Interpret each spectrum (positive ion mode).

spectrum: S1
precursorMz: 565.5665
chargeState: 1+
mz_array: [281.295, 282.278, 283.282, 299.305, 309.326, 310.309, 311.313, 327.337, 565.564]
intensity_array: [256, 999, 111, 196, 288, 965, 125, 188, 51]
ion: ["C18H37N2+", "C18H36NO+", null, "C18H39N2O+", "C20H41N2+", "C20H40NO+", null, "C20H43N2O+", "precursor"]
ID: Likely formula C36H72N2O2 ([M+H]+, ion C36H73N2O2+). Likely class: Fatty Acyls. Estimated probability 0.99. Eluted at 216 s.
Chance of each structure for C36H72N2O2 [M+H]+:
0.56 N-[2-(hexadecanoylamino)ethyl]octadecanamide, CCCCCCCCCCCCCCCCCC(=O)NCCNC(=O)CCCCCCCCCCCCCCC
0.44 not listed

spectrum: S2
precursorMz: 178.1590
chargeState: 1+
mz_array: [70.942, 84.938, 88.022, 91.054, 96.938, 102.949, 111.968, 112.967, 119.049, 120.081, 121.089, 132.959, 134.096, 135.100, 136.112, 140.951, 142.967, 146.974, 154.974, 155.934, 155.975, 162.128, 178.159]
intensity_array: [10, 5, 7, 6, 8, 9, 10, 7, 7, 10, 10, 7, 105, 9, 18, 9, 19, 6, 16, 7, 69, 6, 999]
ion: [null, null, null, "C7H7+ loss of C5H13N", null, null, null, null, null, "C8H10N+ loss of C4H10", null, null, "C9H12N+ loss of C3H8", null, "C9H14N+ loss of C3H6", null, null, null, null, null, null, "C11H16N+ loss of CH4", "precursor"]
ID: The ion is C12H20N+. Estimated probability 0.96. Eluted at 158 s.

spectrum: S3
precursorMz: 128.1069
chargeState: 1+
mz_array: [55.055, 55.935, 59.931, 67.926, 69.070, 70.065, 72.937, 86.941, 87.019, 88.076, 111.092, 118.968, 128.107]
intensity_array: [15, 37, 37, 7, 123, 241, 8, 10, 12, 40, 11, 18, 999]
ion: ["C4H7+ loss of C3H7NO", null, null, null, "C5H9+ loss of C2H5NO", "C4H8N+ loss of C3H6O", null, null, null, "C4H10NO+ loss of C3H4", null, null, "precursor"]
ID: The ion is C7H14NO+. Estimated probability 0.99. Eluted at 160 s.

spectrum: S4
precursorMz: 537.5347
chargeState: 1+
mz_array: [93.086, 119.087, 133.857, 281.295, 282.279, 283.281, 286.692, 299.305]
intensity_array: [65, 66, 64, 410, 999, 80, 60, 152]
ion: [null, null, null, "C18H37N2+", "C18H36NO+", null, null, "C18H39N2O+"]
ID: Likely formula C34H68N2O2 ([M+H]+, ion C34H69N2O2+). Likely class: Fatty Acyls. Estimated probability 0.98. Eluted at 171 s.
Chance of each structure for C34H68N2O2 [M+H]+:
0.57 N-[2-(hexadecanoylamino)ethyl]hexadecanamide, CCCCCCCCCCCCCCCC(=O)NCCNC(=O)CCCCCCCCCCCCCCC
0.43 not listed

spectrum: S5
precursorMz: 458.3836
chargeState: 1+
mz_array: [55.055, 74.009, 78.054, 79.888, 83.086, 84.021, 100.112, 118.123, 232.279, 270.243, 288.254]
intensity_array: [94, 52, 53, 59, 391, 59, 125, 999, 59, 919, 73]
ion: ["C4H7+", null, null, null, "C6H11+", null, "C6H14N+", "C6H16NO+", null, "C16H32NO2+ loss of C10H20O3", "C16H34NO3+ loss of C10H18O2"]
ID: Likely formula C26H51NO5 ([M+H]+, ion C26H52NO5+). Likely class: Fatty Acyls. Estimated probability 0.98. Eluted at 161 s.

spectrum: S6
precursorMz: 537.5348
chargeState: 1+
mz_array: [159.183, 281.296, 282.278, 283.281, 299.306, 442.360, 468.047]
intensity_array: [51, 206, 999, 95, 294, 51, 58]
ion: [null, "C18H37N2+", "C18H36NO+", null, "C18H39N2O+", null, null]
ID: Likely formula C34H68N2O2 ([M+H]+, ion C34H69N2O2+). Likely class: Fatty Acyls. Estimated probability 0.99. Eluted at 299 s.
Chance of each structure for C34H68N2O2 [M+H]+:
0.57 N-[2-(hexadecanoylamino)ethyl]hexadecanamide, CCCCCCCCCCCCCCCC(=O)NCCNC(=O)CCCCCCCCCCCCCCC
0.43 not listed

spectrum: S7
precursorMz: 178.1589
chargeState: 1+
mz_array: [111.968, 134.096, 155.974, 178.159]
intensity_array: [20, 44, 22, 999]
ion: [null, "C9H12N+ loss of C3H8", null, "precursor"]
ID: Likely formula C12H19N ([M+H]+, ion C12H20N+). Estimated probability 0.92. Eluted at 187 s.
Chance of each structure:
0.15 triethyl(phenyl)azanium, CC[N+](CC)(CC)c1ccccc1 as [M]+
0.04 N,N-diethyl-2,4-dimethylaniline, CCN(CC)c1ccc(C)cc1C as [M+H]+
0.81 not listed

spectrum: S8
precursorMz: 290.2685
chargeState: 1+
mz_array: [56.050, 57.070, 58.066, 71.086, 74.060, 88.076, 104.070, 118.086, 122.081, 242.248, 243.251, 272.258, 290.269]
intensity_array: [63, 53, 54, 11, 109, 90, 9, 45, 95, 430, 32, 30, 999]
ion: ["C3H6N+", "C4H9+", "C3H8N+", null, "C3H8NO+", "C4H10NO+", null, "C5H12NO2+ loss of C11H24O", "C4H12NO3+ loss of C12H24", "C15H32NO+ loss of CH4O2", null, "C16H34NO2+ loss of H2O", "precursor"]
ID: The ion is C16H36NO3+. Likely class: Organonitrogen compounds. Estimated probability 0.99. Eluted at 139 s.

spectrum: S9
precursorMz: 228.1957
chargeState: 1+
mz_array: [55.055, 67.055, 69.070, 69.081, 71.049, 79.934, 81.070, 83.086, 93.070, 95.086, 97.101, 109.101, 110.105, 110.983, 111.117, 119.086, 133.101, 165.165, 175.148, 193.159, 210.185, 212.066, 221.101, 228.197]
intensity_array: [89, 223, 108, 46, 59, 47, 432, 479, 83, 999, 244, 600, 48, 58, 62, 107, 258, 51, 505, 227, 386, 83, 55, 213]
ion: ["C4H7+ loss of C9H19NO2", "C5H7+ loss of C8H19NO2", "C5H9+ loss of C8H17NO2", null, "C4H7O+ loss of C9H19NO", null, "C6H9+ loss of C7H17NO2", "C6H11+ loss of C7H15NO2", "C7H9+ loss of C6H17NO2", "C7H11+ loss of C6H15NO2", "C7H13+ loss of C6H13NO2", "C8H13+ loss of C5H13NO2", null, null, "C8H15+ loss of C5H11NO2", "C9H11+ loss of C4H15NO2", "C10H13+ loss of C3H13NO2", null, "C13H19+ loss of 2 H2O + NH3", "C13H21O+ loss of H2O + NH3", "C13H24NO+ loss of H2O", null, null, "precursor"]
ID: The ion is C13H26NO2+. Estimated probability 1.00. Eluted at 138 s.

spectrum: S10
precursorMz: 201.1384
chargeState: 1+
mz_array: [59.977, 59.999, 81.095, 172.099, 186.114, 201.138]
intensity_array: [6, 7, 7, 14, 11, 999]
ion: [null, null, null, "C11H12N2+•", "C12H14N2+•", "precursor"]
ID: Likely formula C13H16N2 ([M+H]+, ion C13H17N2+). Estimated probability 0.91. Eluted at 163 s.

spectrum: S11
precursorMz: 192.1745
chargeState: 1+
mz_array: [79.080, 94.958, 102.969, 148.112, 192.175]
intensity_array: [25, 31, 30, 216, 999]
ion: [null, null, null, "C10H14N+ loss of C3H8", "precursor"]
ID: The ion is C13H22N+. Estimated probability 0.98. Eluted at 182 s.

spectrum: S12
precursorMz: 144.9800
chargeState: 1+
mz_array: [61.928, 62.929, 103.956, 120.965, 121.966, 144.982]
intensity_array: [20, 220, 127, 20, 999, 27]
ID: Unassigned. Eluted at 228 s.

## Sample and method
Acquired on: Q Exactive
Run type: blank
Method: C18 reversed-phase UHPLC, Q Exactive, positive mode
Title: SEED - Rat Cecum
Keywords: SEED, CMI, rat, cecum
